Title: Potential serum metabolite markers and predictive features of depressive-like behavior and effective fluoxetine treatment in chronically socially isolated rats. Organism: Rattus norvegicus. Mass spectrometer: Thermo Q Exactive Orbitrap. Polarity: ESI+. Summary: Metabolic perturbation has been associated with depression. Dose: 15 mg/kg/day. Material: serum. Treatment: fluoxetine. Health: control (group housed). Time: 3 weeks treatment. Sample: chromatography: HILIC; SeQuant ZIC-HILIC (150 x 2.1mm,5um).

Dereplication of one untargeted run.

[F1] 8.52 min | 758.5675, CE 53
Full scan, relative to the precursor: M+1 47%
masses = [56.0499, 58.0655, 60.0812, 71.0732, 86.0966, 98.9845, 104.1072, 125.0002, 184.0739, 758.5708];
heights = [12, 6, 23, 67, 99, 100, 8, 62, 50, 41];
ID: PC 34:2, C42H80NO8P, [M+H]+; phosphatidylcholine by its class-specific fragments.
Peak formulas, by exact mass: 758.5708 = precursor; 184.0739 = C5H15NO4P+; 125.0002 = C2H6O4P+; 104.1072 = C5H14NO+; 98.9845 = H4O4P+; 86.0966 = C5H12N+; 60.0812 = C3H10N+; 58.0655 = C3H8N+; 56.0499 = C3H6N+

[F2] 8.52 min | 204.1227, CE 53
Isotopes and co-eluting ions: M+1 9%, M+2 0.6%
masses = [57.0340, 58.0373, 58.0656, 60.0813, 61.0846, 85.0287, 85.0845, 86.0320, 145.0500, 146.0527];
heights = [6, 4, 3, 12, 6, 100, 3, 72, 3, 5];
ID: Composition C9H18NO4+; not identified further.
Peak formulas, by exact mass: 85.0287 = C4H5O2+; 60.0813 = C3H10N+; 57.0340 = C3H5O+
Ranked candidates for C9H18NO4 [M+H]+: Acetylcarnitine, CC(=O)OC(CC(=O)O)C[N+](C)(C)C (0.30); other (0.70)

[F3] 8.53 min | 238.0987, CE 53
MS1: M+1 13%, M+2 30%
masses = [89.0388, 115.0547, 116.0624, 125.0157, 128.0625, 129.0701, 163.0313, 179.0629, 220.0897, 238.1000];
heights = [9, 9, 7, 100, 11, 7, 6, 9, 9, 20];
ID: Level 2: Ketamine | C13H16ClNO | [M+H]+ | CNC1(c2ccccc2Cl)CCCCC1=O.
Peak formulas, by exact mass: 238.1000 = precursor; 163.0313 = C10H8Cl+ (C3H9NO lost); 129.0701 = C10H9+; 128.0625 = C10H8+•; 125.0157 = C7H6Cl+ chlorobenzyl; 115.0547 = C9H7+; 89.0388 = C7H5+

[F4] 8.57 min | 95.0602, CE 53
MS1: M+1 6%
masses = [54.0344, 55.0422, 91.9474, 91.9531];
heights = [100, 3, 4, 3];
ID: Composition C5H7N2+; not identified further.
Peak formulas, by exact mass: 54.0344 = C3H4N+ (C2H3N lost)

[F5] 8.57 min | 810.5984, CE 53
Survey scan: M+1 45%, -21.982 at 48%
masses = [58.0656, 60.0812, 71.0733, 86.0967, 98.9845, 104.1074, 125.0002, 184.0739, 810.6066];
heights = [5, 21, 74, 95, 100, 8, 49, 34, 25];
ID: [M+H]+ of PC 38:4, C46H84NO8P.
Peak formulas, by exact mass: 810.6066 = precursor; 184.0739 = C5H15NO4P+; 125.0002 = C2H6O4P+; 104.1074 = C5H14NO+; 98.9845 = H4O4P+; 86.0967 = C5H12N+; 60.0812 = C3H10N+; 58.0656 = C3H8N+

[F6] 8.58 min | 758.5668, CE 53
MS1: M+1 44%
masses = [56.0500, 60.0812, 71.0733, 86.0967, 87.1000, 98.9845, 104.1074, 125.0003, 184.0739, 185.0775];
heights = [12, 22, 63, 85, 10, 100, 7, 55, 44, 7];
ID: Lipid PC 34:2 (C42H80NO8P, [M+H]+), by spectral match. Only the total of carbons and double bonds is known.
Peak formulas, by exact mass: 184.0739 = C5H15NO4P+; 125.0003 = C2H6O4P+; 104.1074 = C5H14NO+; 98.9845 = H4O4P+; 86.0967 = C5H12N+

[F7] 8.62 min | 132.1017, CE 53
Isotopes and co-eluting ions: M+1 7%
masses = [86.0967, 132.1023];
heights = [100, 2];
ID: Likely formula C6H13NO2 ([M+H]+, ion C6H14NO2+).
Peak formulas, by exact mass: 132.1023 = precursor; 86.0967 = C5H12N+ (CH2O2 lost)
Ranked candidates for C6H13NO2 [M+H]+: Leucine, CC(C)CC(N)C(=O)O (0.40); Isoleucine, CCC(C)C(N)C(=O)O (0.12); Norleucine, CCCCC(N)C(=O)O (0.03); other (0.45)

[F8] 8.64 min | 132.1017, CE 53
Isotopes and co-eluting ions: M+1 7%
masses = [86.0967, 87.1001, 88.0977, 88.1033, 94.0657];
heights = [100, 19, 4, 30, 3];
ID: Likely formula C6H13NO2 ([M+H]+, ion C6H14NO2+).
Peak formulas, by exact mass: 86.0967 = C5H12N+ (CH2O2 lost)
Ranked candidates for C6H13NO2 [M+H]+: Leucine, CC(C)CC(N)C(=O)O (0.30); Isoleucine, CCC(C)C(N)C(=O)O (0.05); other (0.65)

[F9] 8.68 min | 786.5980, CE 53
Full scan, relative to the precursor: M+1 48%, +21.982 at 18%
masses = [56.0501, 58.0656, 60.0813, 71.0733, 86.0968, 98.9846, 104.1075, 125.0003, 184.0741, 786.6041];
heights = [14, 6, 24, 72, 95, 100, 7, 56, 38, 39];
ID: Composition C44H85NO8P+; not identified further.
Peak formulas, by exact mass: 786.6041 = precursor; 184.0741 = C5H15NO4P+; 125.0003 = C2H6O4P+; 104.1075 = C5H14NO+; 98.9846 = H4O4P+; 86.0968 = C5H12N+; 60.0813 = C3H10N+; 58.0656 = C3H8N+; 56.0501 = C3H6N+

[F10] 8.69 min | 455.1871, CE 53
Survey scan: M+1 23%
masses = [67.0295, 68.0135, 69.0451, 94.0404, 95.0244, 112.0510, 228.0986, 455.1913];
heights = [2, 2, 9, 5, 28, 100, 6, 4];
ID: Composition C18H27N6O8+; not identified further.
Peak formulas, by exact mass: 455.1913 = precursor; 228.0986 = C9H14N3O4+; 112.0510 = C4H6N3O+; 95.0244 = C4H3N2O+; 94.0404 = C4H4N3+; 69.0451 = C3H5N2+
Ranked candidates for C9H13N3O4 [2M+H]+: Deoxycytidine, N=c1ccn(C2CC(O)C(CO)O2)c(O)n1 (0.30); CC1OC(n2ccc(N)nc2=O)C(O)C1O (0.24); CC1OC(n2ccc(N)nc2=O)OC1CO (0.04); Pentopyranine-C, N=c1ccn(C2OCC(O)CC2O)c(O)n1 (0.03); other (0.39)

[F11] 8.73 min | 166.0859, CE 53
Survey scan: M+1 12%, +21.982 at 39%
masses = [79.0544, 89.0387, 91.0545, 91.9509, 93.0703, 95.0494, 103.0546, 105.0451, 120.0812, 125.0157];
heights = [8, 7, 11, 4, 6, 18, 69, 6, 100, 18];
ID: Level 2: Phenylalanine | C9H11NO2 | [M+H]+ | NC(Cc1ccccc1)C(=O)O.
Peak formulas, by exact mass: 120.0812 = C8H10N+ phenylalanine immonium; 103.0546 = C8H7+ (CH5NO2 lost); 95.0494 = C6H7O+ (C3H5NO lost); 93.0703 = C7H9+ (*Cc1ccccc1); 91.0545 = C7H7+ benzyl/tropylium; 79.0544 = C6H7+ (*c1ccccc1)

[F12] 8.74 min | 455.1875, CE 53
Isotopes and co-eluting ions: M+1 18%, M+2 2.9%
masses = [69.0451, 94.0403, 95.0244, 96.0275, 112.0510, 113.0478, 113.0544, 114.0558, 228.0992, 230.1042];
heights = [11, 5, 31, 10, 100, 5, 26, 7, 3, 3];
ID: Composition C18H27N6O8+; not identified further.
Peak formulas, by exact mass: 112.0510 = C4H6N3O+; 95.0244 = C4H3N2O+; 94.0403 = C4H4N3+; 69.0451 = C3H5N2+
Ranked candidates for C9H13N3O4 [2M+H]+: Deoxycytidine, N=c1ccn(C2CC(O)C(CO)O2)c(O)n1 (0.30); CC1OC(n2ccc(N)nc2=O)C(O)C1O (0.24); CC1OC(n2ccc(N)nc2=O)OC1CO (0.04); Pentopyranine-C, N=c1ccn(C2OCC(O)CC2O)c(O)n1 (0.03); other (0.39)

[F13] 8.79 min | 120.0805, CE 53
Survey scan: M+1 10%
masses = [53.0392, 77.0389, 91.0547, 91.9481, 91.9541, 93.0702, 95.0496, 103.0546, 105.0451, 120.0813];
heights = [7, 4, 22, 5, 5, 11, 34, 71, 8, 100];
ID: Composition C8H10N+; not identified further. Possibly formed in the source.
Peak formulas, by exact mass: 120.0813 = precursor; 103.0546 = C8H7+ (NH3 lost); 93.0702 = C7H9+ (HCN lost); 91.0547 = C7H7+ (CH3N lost); 77.0389 = C6H5+ (C2H5N lost); 53.0392 = C4H5+ (C4H5N lost)

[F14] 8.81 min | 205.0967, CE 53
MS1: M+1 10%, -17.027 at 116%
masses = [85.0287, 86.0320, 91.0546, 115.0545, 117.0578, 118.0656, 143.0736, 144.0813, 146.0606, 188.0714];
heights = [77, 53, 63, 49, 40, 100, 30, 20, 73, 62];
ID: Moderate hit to Tryptophan, NC(Cc1c[nH]c2ccccc12)C(=O)O; C11H12N2O2 as [M+H]+. The formula is firmer than the structure.
Peak formulas, by exact mass: 188.0714 = C11H10NO2+ (NH3 lost); 146.0606 = C9H8NO+ (C2H5NO lost); 144.0813 = C10H10N+ (CH3NO2 lost); 143.0736 = C10H9N+•; 118.0656 = C8H8N+ (C3H5NO2 lost); 117.0578 = C8H7N+•; 115.0545 = C9H7+ (C2H6N2O2 lost); 91.0546 = C7H7+

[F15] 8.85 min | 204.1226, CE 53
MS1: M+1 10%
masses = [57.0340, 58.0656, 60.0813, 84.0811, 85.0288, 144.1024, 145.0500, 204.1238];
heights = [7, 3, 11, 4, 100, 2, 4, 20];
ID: C9H17NO4, seen as [M+H]+. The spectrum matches Acetylcarnitine, CC(=O)OC(CC(=O)[O-])C[N+](C)(C)C (MSI level 2). In shorthand, CAR 2:0.
Peak formulas, by exact mass: 204.1238 = precursor; 85.0288 = C4H5O2+ acylcarnitine marker; 84.0811 = C5H10N+; 60.0813 = C3H10N+ protonated trimethylamine; 58.0656 = C3H8N+ dimethyliminium; 57.0340 = C3H5O+

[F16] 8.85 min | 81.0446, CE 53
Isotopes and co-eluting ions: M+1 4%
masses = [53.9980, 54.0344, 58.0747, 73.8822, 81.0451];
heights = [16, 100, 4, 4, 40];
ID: Composition C4H5N2+; not identified further. Possibly formed in the source.
Peak formulas, by exact mass: 81.0451 = precursor; 54.0344 = C3H4N+ (HCN lost)

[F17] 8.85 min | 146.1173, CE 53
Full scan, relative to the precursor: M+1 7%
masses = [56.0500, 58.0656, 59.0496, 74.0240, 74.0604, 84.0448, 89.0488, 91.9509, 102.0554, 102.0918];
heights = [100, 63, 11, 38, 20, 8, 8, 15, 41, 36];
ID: Composition C7H16NO2+; not identified further.
Peak formulas, by exact mass: 102.0918 = C5H12NO+ (C2H4O lost); 102.0554 = C4H8NO2+ (C3H8 lost); 84.0448 = C4H6NO+ (C3H10O lost); 74.0604 = C3H8NO+ (C4H8O lost); 74.0240 = C2H4NO2+ (C5H12 lost); 59.0496 = C3H7O+ (C4H9NO lost); 58.0656 = C3H8N+ (C4H8O2 lost); 56.0500 = C3H6N+ (C4H10O2 lost)

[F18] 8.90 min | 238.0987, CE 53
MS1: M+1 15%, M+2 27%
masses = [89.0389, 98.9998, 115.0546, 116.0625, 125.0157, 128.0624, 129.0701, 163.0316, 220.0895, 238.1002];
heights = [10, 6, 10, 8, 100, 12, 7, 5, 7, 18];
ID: Neutral formula C13H16ClNO ([M+H]+); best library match Ketamine, SMILES CNC1(c2ccccc2Cl)CCCCC1=O.
Peak formulas, by exact mass: 238.1002 = precursor; 163.0316 = C10H8Cl+ (C3H9NO lost); 129.0701 = C10H9+; 128.0624 = C10H8+•; 125.0157 = C7H6Cl+ chlorobenzyl; 115.0546 = C9H7+; 98.9998 = C5H4Cl+; 89.0389 = C7H5+

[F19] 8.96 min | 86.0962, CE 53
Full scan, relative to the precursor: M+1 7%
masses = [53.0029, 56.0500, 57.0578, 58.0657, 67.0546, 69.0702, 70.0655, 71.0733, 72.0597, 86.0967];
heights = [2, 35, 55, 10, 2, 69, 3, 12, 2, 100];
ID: Composition C5H12N+; not identified further.
Peak formulas, by exact mass: 86.0967 = precursor; 70.0655 = C4H8N+ (CH4 lost); 69.0702 = C5H9+ (NH3 lost); 58.0657 = C3H8N+ (C2H4 lost); 56.0500 = C3H6N+ (C2H6 lost)

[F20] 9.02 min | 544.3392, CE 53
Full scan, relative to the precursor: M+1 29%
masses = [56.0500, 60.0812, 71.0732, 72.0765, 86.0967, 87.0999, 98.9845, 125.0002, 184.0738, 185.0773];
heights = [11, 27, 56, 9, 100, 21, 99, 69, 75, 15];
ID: Level 3: LPC 20:4 | C28H50NO7P | [M+H]+.
Peak formulas, by exact mass: 184.0738 = C5H15NO4P+; 125.0002 = C2H6O4P+; 98.9845 = H4O4P+; 86.0967 = C5H12N+; 60.0812 = C3H10N+; 56.0500 = C3H6N+

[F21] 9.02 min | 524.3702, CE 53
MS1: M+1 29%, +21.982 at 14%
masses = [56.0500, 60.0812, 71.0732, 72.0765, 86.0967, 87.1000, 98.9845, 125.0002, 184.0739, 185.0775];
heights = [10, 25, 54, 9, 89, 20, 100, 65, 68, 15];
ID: lysophosphatidylcholine; LPC 18:0; C26H54NO7P; [M+H]+.
Peak formulas, by exact mass: 184.0739 = C5H15NO4P+; 125.0002 = C2H6O4P+; 98.9845 = H4O4P+; 86.0967 = C5H12N+; 60.0812 = C3H10N+; 56.0500 = C3H6N+

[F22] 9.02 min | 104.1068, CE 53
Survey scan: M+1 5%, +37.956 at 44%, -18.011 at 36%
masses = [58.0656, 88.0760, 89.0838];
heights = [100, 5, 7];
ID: Composition C5H14NO+; not identified further. Possibly formed in the source.
Peak formulas, by exact mass: 88.0760 = C4H10NO+ (CH4 lost); 58.0656 = C3H8N+ (C2H6O lost)

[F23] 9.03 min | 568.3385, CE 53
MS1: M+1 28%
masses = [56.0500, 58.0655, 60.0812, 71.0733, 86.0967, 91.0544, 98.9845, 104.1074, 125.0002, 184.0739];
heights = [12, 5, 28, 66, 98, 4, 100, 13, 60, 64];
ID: [M+H]+ of LPC 22:6, C30H50NO7P (rule-based lipid annotation).
Peak formulas, by exact mass: 184.0739 = C5H15NO4P+; 125.0002 = C2H6O4P+; 104.1074 = C5H14NO+; 98.9845 = H4O4P+; 86.0967 = C5H12N+; 60.0812 = C3H10N+; 58.0655 = C3H8N+; 56.0500 = C3H6N+

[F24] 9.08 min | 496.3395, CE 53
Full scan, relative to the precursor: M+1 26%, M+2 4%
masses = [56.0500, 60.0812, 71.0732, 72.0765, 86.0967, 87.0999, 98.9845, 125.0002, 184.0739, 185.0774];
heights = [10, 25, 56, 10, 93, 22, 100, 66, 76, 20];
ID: lysophosphatidylcholine; LPC 16:0; C24H50NO7P; [M+H]+.
Peak formulas, by exact mass: 184.0739 = C5H15NO4P+; 125.0002 = C2H6O4P+; 98.9845 = H4O4P+; 86.0967 = C5H12N+; 60.0812 = C3H10N+; 56.0500 = C3H6N+

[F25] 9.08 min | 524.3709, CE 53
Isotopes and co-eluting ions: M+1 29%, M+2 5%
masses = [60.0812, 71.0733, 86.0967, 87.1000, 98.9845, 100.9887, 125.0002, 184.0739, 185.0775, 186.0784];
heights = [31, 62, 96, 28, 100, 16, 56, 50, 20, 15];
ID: [M+H]+ of LPC 18:0, C26H54NO7P (rule-based lipid annotation). The spectrum gives chain length, not branching or attachment site.
Peak formulas, by exact mass: 184.0739 = C5H15NO4P+; 125.0002 = C2H6O4P+; 98.9845 = H4O4P+; 86.0967 = C5H12N+; 60.0812 = C3H10N+

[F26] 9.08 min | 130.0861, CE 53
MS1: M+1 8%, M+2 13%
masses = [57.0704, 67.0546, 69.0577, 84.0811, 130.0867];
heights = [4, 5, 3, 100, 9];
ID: Likely formula C6H11NO2 ([M+H]+, ion C6H12NO2+).
Peak formulas, by exact mass: 130.0867 = precursor; 84.0811 = C5H10N+ (CH2O2 lost); 67.0546 = C5H7+ (CH5NO2 lost)
Ranked candidates for C6H11NO2 [M+H]+: Pipecolic acid, O=C(O)C1CCCCN1 (0.18); cycloleucine, NC1(C(=O)O)CCCC1 (0.04); N-Methyl-L-proline, CN1CCCC1C(=O)O (0.04); other (0.74)

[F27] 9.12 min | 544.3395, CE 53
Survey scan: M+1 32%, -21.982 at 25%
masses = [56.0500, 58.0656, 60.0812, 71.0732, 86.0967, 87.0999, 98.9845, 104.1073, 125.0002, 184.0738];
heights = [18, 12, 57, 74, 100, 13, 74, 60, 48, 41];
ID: [M+H]+ of LPC 20:4, C28H50NO7P (rule-based lipid annotation).
Peak formulas, by exact mass: 184.0738 = C5H15NO4P+; 125.0002 = C2H6O4P+; 104.1073 = C5H14NO+; 98.9845 = H4O4P+; 86.0967 = C5H12N+; 60.0812 = C3H10N+; 58.0656 = C3H8N+; 56.0500 = C3H6N+

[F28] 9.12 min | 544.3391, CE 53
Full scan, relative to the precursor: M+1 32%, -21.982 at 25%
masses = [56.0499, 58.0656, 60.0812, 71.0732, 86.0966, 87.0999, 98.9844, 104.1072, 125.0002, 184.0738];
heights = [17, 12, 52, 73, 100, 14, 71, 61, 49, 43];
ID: LPC 20:4, C28H50NO7P, [M+H]+; lysophosphatidylcholine by its class-specific fragments.
Peak formulas, by exact mass: 184.0738 = C5H15NO4P+; 125.0002 = C2H6O4P+; 104.1072 = C5H14NO+; 98.9844 = H4O4P+; 86.0966 = C5H12N+; 60.0812 = C3H10N+; 58.0656 = C3H8N+; 56.0499 = C3H6N+

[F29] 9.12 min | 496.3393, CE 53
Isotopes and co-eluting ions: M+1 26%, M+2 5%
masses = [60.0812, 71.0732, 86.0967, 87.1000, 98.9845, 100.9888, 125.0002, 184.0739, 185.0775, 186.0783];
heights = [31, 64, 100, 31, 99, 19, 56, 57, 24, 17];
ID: Lipid: LPC 16:0 (C24H50NO7P, [M+H]+).
Peak formulas, by exact mass: 184.0739 = C5H15NO4P+; 125.0002 = C2H6O4P+; 98.9845 = H4O4P+; 86.0967 = C5H12N+; 60.0812 = C3H10N+

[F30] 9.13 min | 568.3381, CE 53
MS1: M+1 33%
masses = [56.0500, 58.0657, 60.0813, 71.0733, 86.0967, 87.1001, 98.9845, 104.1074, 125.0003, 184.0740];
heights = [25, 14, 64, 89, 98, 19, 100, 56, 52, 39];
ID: Level 3: LPC 22:6 | C30H50NO7P | [M+H]+.
Peak formulas, by exact mass: 184.0740 = C5H15NO4P+; 125.0003 = C2H6O4P+; 104.1074 = C5H14NO+; 98.9845 = H4O4P+; 86.0967 = C5H12N+; 60.0813 = C3H10N+; 58.0657 = C3H8N+; 56.0500 = C3H6N+

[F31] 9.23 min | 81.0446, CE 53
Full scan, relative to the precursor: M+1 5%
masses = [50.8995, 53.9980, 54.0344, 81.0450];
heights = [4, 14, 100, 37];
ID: Composition C4H5N2+; not identified further.
Peak formulas, by exact mass: 81.0450 = precursor; 54.0344 = C3H4N+ (HCN lost)
Ranked candidates for C4H4N2 [M+H]+: Pyrimidine, c1cncnc1 (0.14); Pyrazine, c1cnccn1 (0.07); Pyridazine, c1ccnnc1 (0.03); other (0.76)

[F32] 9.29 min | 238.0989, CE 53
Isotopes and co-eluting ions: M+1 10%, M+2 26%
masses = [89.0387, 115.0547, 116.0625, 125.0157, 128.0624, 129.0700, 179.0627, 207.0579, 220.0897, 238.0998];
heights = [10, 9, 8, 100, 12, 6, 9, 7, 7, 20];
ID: C13H16ClNO, seen as [M+H]+. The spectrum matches Ketamine, CNC1(c2ccccc2Cl)CCCCC1=O (MSI level 2).
Peak formulas, by exact mass: 238.0998 = precursor; 129.0700 = C10H9+; 128.0624 = C10H8+•; 125.0157 = C7H6Cl+ chlorobenzyl; 115.0547 = C9H7+; 89.0387 = C7H5+

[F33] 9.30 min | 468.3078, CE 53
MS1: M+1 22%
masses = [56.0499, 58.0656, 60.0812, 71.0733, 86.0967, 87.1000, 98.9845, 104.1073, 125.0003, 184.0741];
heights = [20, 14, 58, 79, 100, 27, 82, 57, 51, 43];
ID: Fragments are those of a lysophosphatidylcholine. Mass fits LPC 14:0, C22H46NO7P, as [M+H]+.
Peak formulas, by exact mass: 184.0741 = C5H15NO4P+; 125.0003 = C2H6O4P+; 104.1073 = C5H14NO+; 98.9845 = H4O4P+; 86.0967 = C5H12N+; 60.0812 = C3H10N+; 58.0656 = C3H8N+; 56.0499 = C3H6N+

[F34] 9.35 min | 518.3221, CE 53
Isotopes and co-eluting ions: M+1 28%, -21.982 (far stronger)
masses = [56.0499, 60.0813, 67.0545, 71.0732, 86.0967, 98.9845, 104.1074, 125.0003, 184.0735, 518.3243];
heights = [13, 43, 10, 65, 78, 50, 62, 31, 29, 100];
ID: Composition C26H49NO7P+; not identified further.
Peak formulas, by exact mass: 518.3243 = precursor; 184.0735 = C5H15NO4P+; 125.0003 = C2H6O4P+; 104.1074 = C5H14NO+; 98.9845 = H4O4P+; 86.0967 = C5H12N+; 67.0545 = C5H7+; 60.0813 = C3H10N+; 56.0499 = C3H6N+

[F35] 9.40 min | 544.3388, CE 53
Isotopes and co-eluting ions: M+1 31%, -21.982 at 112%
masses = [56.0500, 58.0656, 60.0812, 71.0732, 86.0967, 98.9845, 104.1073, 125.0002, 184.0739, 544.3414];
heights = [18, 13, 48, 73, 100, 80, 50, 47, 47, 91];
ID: Composition C28H51NO7P+; not identified further. Class: Glycerophospholipids.
Peak formulas, by exact mass: 544.3414 = precursor; 184.0739 = C5H15NO4P+; 125.0002 = C2H6O4P+; 104.1073 = C5H14NO+; 98.9845 = H4O4P+; 86.0967 = C5H12N+; 60.0812 = C3H10N+; 58.0656 = C3H8N+; 56.0500 = C3H6N+

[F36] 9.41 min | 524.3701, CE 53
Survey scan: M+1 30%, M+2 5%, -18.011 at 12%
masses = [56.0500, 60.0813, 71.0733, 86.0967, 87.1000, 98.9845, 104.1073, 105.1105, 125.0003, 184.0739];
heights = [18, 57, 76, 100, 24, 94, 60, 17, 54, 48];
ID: LPC 18:0, C26H54NO7P, [M+H]+; lysophosphatidylcholine by its class-specific fragments. Branching and the place of the chain on the backbone are not determined.
Peak formulas, by exact mass: 184.0739 = C5H15NO4P+; 125.0003 = C2H6O4P+; 104.1073 = C5H14NO+; 98.9845 = H4O4P+; 86.0967 = C5H12N+; 60.0813 = C3H10N+; 56.0500 = C3H6N+

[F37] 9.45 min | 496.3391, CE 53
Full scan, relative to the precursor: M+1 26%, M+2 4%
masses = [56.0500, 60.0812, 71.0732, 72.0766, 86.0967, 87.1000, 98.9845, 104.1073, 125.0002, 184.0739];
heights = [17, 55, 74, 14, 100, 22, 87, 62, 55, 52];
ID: Lipid: LPC 16:0 (C24H50NO7P, [M+H]+).
Peak formulas, by exact mass: 184.0739 = C5H15NO4P+; 125.0002 = C2H6O4P+; 104.1073 = C5H14NO+; 98.9845 = H4O4P+; 86.0967 = C5H12N+; 60.0812 = C3H10N+; 56.0500 = C3H6N+

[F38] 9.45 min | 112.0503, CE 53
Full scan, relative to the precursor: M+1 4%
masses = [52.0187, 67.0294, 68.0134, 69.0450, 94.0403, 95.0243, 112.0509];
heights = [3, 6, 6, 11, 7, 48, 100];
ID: [M+H]+ of Cytosine (C4H5N3O); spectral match. c1(N)ccnc(=O)[nH]1.
Peak formulas, by exact mass: 112.0509 = precursor; 95.0243 = C4H3N2O+ (NH3 lost); 94.0403 = C4H4N3+ (H2O lost); 69.0450 = C3H5N2+ (HNCO lost); 68.0134 = C3H2NO+ (CH4N2 lost); 67.0294 = C3H3N2+ (CH3NO lost); 52.0187 = C3H2N+ (CH4N2O lost)
